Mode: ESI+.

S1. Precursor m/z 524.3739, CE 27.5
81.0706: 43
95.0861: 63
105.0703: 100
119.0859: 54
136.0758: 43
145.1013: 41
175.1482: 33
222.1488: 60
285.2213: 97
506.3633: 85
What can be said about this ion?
Tentative composition C33H50NO4+.
Peak assignments: 81.0706: C6H9+; 95.0861: C7H11+; 105.0703: C8H9+; 119.0859: C9H11+; 136.0758: C8H10NO+; 145.1013: C11H13+; 175.1482: C13H19+; 222.1488: C13H20NO2+; 285.2213: C20H29O+; 506.3633: C33H48NO3+ (loss of H2O)

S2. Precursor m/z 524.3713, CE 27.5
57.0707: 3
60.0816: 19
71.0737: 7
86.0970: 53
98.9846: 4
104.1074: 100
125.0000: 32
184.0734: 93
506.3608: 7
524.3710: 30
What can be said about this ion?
Lipid: LPC 18:0 (C26H54NO7P, [M+H]+). The spectrum gives chain length, not branching or attachment site.
Peak assignments: 60.0816: C3H10N+; 86.0970: C5H12N+; 98.9846: H4O4P+; 104.1074: C5H14NO+; 125.0000: C2H6O4P+; 184.0734: C5H15NO4P+; 506.3608: C26H53NO6P+ (loss of H2O); 524.3710: C26H55NO7P+ precursor

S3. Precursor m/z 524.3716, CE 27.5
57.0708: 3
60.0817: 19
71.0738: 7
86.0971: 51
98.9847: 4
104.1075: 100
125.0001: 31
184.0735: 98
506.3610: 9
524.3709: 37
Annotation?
lysophosphatidylcholine; LPC 18:0; C26H54NO7P; [M+H]+. Branching and the place of the chain on the backbone are not determined.
Peak assignments: 60.0817: C3H10N+; 86.0971: C5H12N+; 98.9847: H4O4P+; 104.1075: C5H14NO+; 125.0001: C2H6O4P+; 184.0735: C5H15NO4P+; 506.3610: C26H53NO6P+ (loss of H2O); 524.3709: C26H55NO7P+ precursor

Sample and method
Study organism: Sagittaria trifolia
Acquired on: Q Exactive
Study: Reference metabolome of Sagittaria trifolia, several tissues, redundant spectra removed
